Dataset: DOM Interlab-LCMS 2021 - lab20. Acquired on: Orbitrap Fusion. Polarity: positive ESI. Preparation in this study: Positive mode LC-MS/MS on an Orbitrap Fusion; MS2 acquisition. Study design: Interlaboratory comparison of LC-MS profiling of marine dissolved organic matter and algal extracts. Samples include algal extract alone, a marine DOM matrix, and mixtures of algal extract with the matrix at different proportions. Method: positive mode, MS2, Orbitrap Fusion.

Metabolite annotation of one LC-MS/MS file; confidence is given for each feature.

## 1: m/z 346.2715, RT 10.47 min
300.2658/67 = C21H34N+ loss of CH2O2|310.2501/11 = C22H32N+ loss of 2 H2O|328.2605/77 = C22H34NO+ loss of H2O|346.2708/100 = C22H36NO2+ (precursor)
Annotation: Ion formula C22H36NO2+; adduct and structure open. (p = 1.00)

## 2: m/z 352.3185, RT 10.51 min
121.1002/5 = C9H13+|123.1158/7 = C9H15+|135.1156/6 = C10H15+|137.1313/5 = C10H17+|149.1312/5 = C11H17+|153.1260/5 = C10H17O+|161.1310/4 = C12H17+|307.2968/8 = C21H39O+ loss of CH3NO|317.2811/15 = C22H37O+ loss of H2O + NH3|335.2915/100 = C22H39O2+ loss of NH3|352.3179/24 = C22H42NO2+ (precursor)
Annotation: Ion formula C22H42NO2+; adduct and structure open. (p = 0.99)

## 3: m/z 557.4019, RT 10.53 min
121.1001/7 = C9H13+|139.1105/5 = C9H15O+|163.1102/8 = C11H15O+|181.1207/4 = C11H17O2+|227.1256/9 = C12H19O4+|245.1360/31 = C12H21O5+|301.1617/26 = C15H25O6+|313.2708/100 = C19H37O3+|539.3898/48 = C31H55O7+ loss of H2O
Annotation: Likely formula C31H56O8 ([M+H]+, ion C31H57O8+). (p = 0.99)

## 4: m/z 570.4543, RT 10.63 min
130.0852/4|133.0847/65 = C6H13O3+|177.1105/29 = C8H17O4+|221.1363/5 = C10H21O5+|283.1728/6 = C12H27O7+|327.1985/7 = C14H31O8+|371.2242/100 = C16H35O9+|553.4267/7 = C29H61O9+ loss of NH3|570.4531/24 = C29H64NO9+ (precursor)
Annotation: Likely formula C29H60O9 ([M+NH4]+, ion C29H64NO9+). (p = 0.94).
Ranked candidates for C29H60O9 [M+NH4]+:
CCCCCCCCCCCC(C)OCCOCCOCCOCCOCCOCCOCCOCCO 0.23
CCCCCCCCCCCCCOCCOCCOCCOCCOCCOCCOCCOCCO 0.06
CCCCCCC(CCCCCC)OCCOCCOCCOCCOCCOCCOCCOCCO (in silico) 0.03
other 0.68

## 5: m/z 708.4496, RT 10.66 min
139.0741/11 = C8H11O2+|167.0687/17 = C9H11O3+|199.0946/5 = C10H15O4+|241.1045/4 = C12H17O5+|273.1308/12 = C13H21O6+|313.2708/100 = C19H37O3+|497.3434/7 = C28H49O7+|511.3584/29 = C29H51O7+
Annotation: Likely formula C35H62O13 ([M+NH4]+, ion C35H66NO13+). (p = 0.96)

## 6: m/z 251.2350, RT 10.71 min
121.1001/11 = C9H13+|123.1157/5 = C9H15+|135.1155/14 = C10H15+|141.1261/4 = C9H17O+|149.1311/4 = C11H17+|151.1467/6 = C11H19+|153.1259/30 = C10H17O+ loss of C7H14|169.1570/65 = C11H21O+ loss of C6H10|183.1729/3 = C12H23O+ loss of C5H8|210.1832/3|233.2240/8 = C17H29+ loss of H2O|251.2345/100 = C17H31O+ (precursor)
Annotation: Ion formula C17H31O+; adduct and structure open. (p = 1.00)

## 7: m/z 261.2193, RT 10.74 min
121.1000/12 = C9H13+|123.1155/3 = C9H15+|131.0842/11 = C10H11+|133.0999/6 = C10H13+|135.0789/4 = C9H11O+|135.1155/11 = C10H15+|137.0946/3 = C9H13O+|145.0998/7 = C11H13+|147.1155/5 = C11H15+|149.0220/6|149.0946/10 = C10H13O+|149.1310/8 = C11H17+|159.1152/9 = C12H15+|161.1310/6 = C12H17+|163.1104/3 = C11H15O+ loss of C7H14|163.1464/5 = C12H19+ loss of C6H10O|173.1309/8 = C13H17+ loss of C5H12O|175.1464/3 = C13H19+ loss of C5H10O|177.1257/6 = C12H17O+ loss of C6H12|177.1622/4 = C13H21+ loss of C5H8O|179.1411/3 = C12H19O+ loss of C6H10|187.1464/6 = C14H19+ loss of C4H10O|191.1407/3 = C13H19O+ loss of C5H10|201.1616/3 = C15H21+ loss of C3H8O|217.1928/3 = C16H25+ loss of C2H4O|233.2241/5 = C17H29+ loss of CO|243.2082/29 = C18H27+ loss of H2O|261.2186/100 = C18H29O+ (precursor)
Annotation: Ion formula C18H29O+; adduct and structure open. May be an in-source fragment. (p = 1.00)

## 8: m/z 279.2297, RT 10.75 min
121.1001/31 = C9H13+|123.1157/9 = C9H15+|131.0842/11 = C10H11+|133.0998/12 = C10H13+|135.0792/14 = C9H11O+|135.1156/64 = C10H15+|137.0949/7 = C9H13O+|137.1312/13 = C10H17+|145.0998/11 = C11H13+|147.1152/7 = C11H15+|149.0219/15|149.0948/18 = C10H13O+|149.1311/18 = C11H17+|151.1465/6 = C11H19+|153.1259/100 = C10H17O+|159.1154/10|161.1310/8 = C12H17+|163.1102/11 = C11H15O+|163.1466/7 = C12H19+|173.1308/10|181.1206/8 = C11H17O2+ loss of C7H14|195.1362/7 = C12H19O2+ loss of C6H12|219.2086/13 = C16H27+ loss of C2H4O2|233.2245/19 = C17H29+ loss of CH2O2|243.2084/22 = C18H27+ loss of 2 H2O|251.2345/11 = C17H31O+ loss of CO|261.2188/39 = C18H29O+ loss of H2O|279.2291/93 = C18H31O2+ (precursor)
Annotation: Ion formula C18H31O2+; adduct and structure open. May be an in-source fragment. (p = 1.00)

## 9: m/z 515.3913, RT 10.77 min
125.0950/12 = C8H13O+|189.1103/8 = C9H17O4+|203.1258/19 = C10H19O4+|227.1255/8 = C12H19O4+|241.1411/8 = C13H21O4+|259.1515/40 = C13H23O5+|313.2708/100 = C19H37O3+|497.3795/52 = C29H53O6+ loss of H2O
Annotation: Likely formula C29H54O7 ([M+H]+, ion C29H55O7+). Likely class: Glycerolipids. (p = 0.99).
Ranked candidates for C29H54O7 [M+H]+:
CCCCCCCCCCCCCCCC(=O)OCC(CO)OC(=O)CCCCCCCC(=O)OC (in silico) 0.09
CCCCCCCCCCCCCCCC(=O)OC(CO)COC(=O)CCCCCCCC(=O)OC (in silico) 0.07
other 0.84

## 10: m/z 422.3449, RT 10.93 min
133.0847/27|149.0218/4|151.0951/5 = C6H15O4+|177.1106/9|195.1208/100 = C8H19O5+|205.1050/6 = C9H17O5+|223.1155/24 = C9H19O6+|377.3227/27 = C21H45O5+ loss of CH3NO|422.3477/4 = C22H48NO6+ (precursor)
Annotation: Tentative composition C22H48NO6+. (p = 0.62)

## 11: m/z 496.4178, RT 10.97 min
133.0847/40|177.1104/17|195.1208/4 = C8H19O5+|239.1467/4 = C10H23O6+|283.1724/100 = C12H27O7+|496.4147/5 = C26H58NO7+ (precursor)
Annotation: Likely formula C26H54O7 ([M+NH4]+, ion C26H58NO7+). (p = 0.95).
Ranked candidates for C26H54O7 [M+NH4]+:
3,6,9,12,15,18-Hexaoxadotriacontan-1-ol, CCCCCCCCCCCCCCOCCOCCOCCOCCOCCOCCO 0.43
CCCCCCCCCCCCC(C)OCCOCCOCCOCCOCCOCCO (in silico) 0.07
other 0.50

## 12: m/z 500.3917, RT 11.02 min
124.1109/4 = C8H14N+|125.0950/13 = C8H13O+|135.0793/9 = C9H11O+|137.0948/5 = C9H13O+|141.1261/4 = C9H17O+|142.1214/11 = C8H16NO+|148.0150/4|148.0213/5|148.0278/5|148.0345/11|148.0414/5|148.0479/6|152.1055/9 = C9H14NO+|153.0896/13 = C9H13O2+|155.1054/6 = C9H15O2+|165.0890/4 = C10H13O2+|170.1160/100 = C9H16NO2+|171.0999/7 = C9H15O3+|183.0998/9 = C10H15O3+|189.1105/8 = C9H17O4+|227.1252/4 = C12H19O4+|244.1519/17 = C12H22NO4+|277.2142/4|279.2293/21 = C18H31O2+|311.2555/15 = C19H35O3+|313.2709/69 = C19H37O3+|465.3535/7 = C28H49O5+ loss of H2O + NH3|482.3802/91 = C28H52NO5+ loss of H2O
Annotation: Likely formula C28H53NO6 ([M+H]+, ion C28H54NO6+). Likely class: Glycerolipids. (p = 0.82)

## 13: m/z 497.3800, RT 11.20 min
123.1156/1 = C9H15+|125.0950/16 = C8H13O+|133.0848/1|135.0792/4 = C9H11O+|153.0896/5 = C9H13O2+|157.1209/3 = C9H17O2+|171.1000/1 = C9H15O3+|185.1153/1 = C10H17O3+|203.1258/20 = C10H19O4+|239.2347/4 = C16H31O+|283.1724/2|284.1759/1|497.3795/100 = C29H53O6+ (precursor)
Annotation: Ion formula C29H53O6+; adduct and structure open. This ion alone may not settle the call. (p = 0.95)

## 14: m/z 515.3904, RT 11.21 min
125.0950/13 = C8H13O+|189.1104/8 = C9H17O4+|203.1259/18 = C10H19O4+|227.1257/9 = C12H19O4+|259.1516/39 = C13H23O5+|313.2709/100 = C19H37O3+|497.3796/52 = C29H53O6+ loss of H2O|515.3882/5 = C29H55O7+ (precursor)
Annotation: Likely formula C29H54O7 ([M+H]+, ion C29H55O7+). Likely class: Glycerolipids. (p = 0.99).
Ranked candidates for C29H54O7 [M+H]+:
CCCCCCCCCCCCCCCC(=O)OCC(CO)OC(=O)CCCCCCCC(=O)OC (in silico) 0.09
CCCCCCCCCCCCCCCC(=O)OC(CO)COC(=O)CCCCCCCC(=O)OC (in silico) 0.07
other 0.84

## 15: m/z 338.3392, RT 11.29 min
121.1001/11 = C9H13+|123.1158/6 = C9H15+|125.0950/5|125.1313/3 = C9H17+|128.1058/8 = C7H14NO+|135.1156/15 = C10H15+|137.1314/4 = C10H17+|139.1106/6 = C9H15O+|142.1213/5 = C8H16NO+|148.0351/4|149.1310/14 = C11H17+|153.1259/4 = C10H17O+|156.1366/4 = C9H18NO+|163.1467/8 = C12H19+|167.1413/3 = C11H19O+|170.1526/4 = C10H20NO+|177.1620/5 = C13H21+|184.1680/4 = C11H22NO+|191.1773/4|205.1930/3|212.1985/4 = C13H26NO+|226.2140/3 = C14H28NO+|233.2241/3|240.2295/4 = C15H30NO+ loss of C7H14|268.2610/3 = C17H34NO+ loss of C5H10|303.3018/29 = C22H39+ loss of H2O + NH3|321.3120/39 = C22H41O+ loss of NH3|338.3386/100 = C22H44NO+ (precursor)
Annotation: [M+H]+ of C22H43NO. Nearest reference: FA 22:1 amide; the fit is partial. Double-bond position and branching are not determined.

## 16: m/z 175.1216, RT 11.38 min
146.0825/34 = C9H10N2+•|147.0903/2 = C9H11N2+ loss of C2H4|159.0901/4 = C10H11N2+ loss of CH4|160.0980/10 = C10H12N2+•|175.1213/100 = C11H15N2+ (precursor)
Annotation: Likely formula C11H14N2 ([M+H]+, ion C11H15N2+). (p = 0.91).
Ranked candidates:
6-methyl-2-propyl-1H-benzimidazole, CCCc1nc2ccc(C)cc2[nH]1 as [M+H]+ 0.19
1-ethyl-2,3-dimethylbenzimidazol-3-ium, CCn1c(C)[n+](C)c2ccccc21 as [M]+ 0.03
other 0.78

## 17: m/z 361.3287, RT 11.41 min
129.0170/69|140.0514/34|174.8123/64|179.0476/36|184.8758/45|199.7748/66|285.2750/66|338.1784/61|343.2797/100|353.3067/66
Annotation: Unassigned.

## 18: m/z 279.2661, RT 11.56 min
121.1000/18 = C9H13+|123.1157/13 = C9H15+|125.0949/15 = C8H13O+|127.1106/4 = C8H15O+|135.1155/17 = C10H15+|137.1311/12 = C10H17+|139.1104/9 = C9H15O+|143.1416/6 = C9H19O+|149.0218/7|149.1310/15 = C11H17+|151.1467/3 = C11H19+|153.1256/3 = C10H17O+|163.1466/14 = C12H19+|165.1620/3 = C12H21+|167.1414/5 = C11H19O+|177.1620/13 = C13H21+|179.1777/9 = C13H23+|181.1571/4 = C12H21O+ loss of C7H14|183.1726/4 = C12H23O+ loss of C7H12|191.1774/9 = C14H23+ loss of C5H12O|195.1724/2 = C13H23O+ loss of C6H12|197.1880/9 = C13H25O+ loss of C6H10|205.1930/6 = C15H25+ loss of C4H10O|219.0549/10|219.2085/4 = C16H27+ loss of C3H8O|237.2188/2 = C16H29O+ loss of C3H6|261.2550/33 = C19H33+ loss of H2O|279.2654/100 = C19H35O+ (precursor)
Annotation: Ion formula C19H35O+; adduct and structure open. (p = 1.00)

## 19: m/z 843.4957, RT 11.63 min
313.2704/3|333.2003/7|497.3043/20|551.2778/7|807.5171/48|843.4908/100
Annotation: Not annotated.

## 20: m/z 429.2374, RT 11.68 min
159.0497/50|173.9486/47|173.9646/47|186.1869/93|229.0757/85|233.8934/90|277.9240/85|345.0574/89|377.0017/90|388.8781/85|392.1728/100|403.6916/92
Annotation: Not annotated.

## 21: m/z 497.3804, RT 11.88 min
123.1158/1 = C9H15+|125.0949/17 = C8H13O+|133.0845/1|135.0791/4 = C9H11O+|137.1311/1 = C10H17+|153.0896/5 = C9H13O2+|157.1210/2 = C9H17O2+|171.1001/2 = C9H15O3+|185.1151/1 = C10H17O3+|203.1258/19 = C10H19O4+|239.2345/4 = C16H31O+|283.1731/2|284.1762/1|429.2928/1|497.3795/100 = C29H53O6+ (precursor)
Annotation: Tentative composition C29H53O6+. This ion alone may not settle the call. (p = 0.88)

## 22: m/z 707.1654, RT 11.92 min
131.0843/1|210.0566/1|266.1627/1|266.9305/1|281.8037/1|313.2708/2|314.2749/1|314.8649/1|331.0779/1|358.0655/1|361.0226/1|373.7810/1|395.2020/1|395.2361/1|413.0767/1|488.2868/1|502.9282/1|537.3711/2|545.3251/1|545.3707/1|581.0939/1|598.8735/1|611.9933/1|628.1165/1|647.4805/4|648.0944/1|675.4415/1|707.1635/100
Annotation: No confident match or formula.
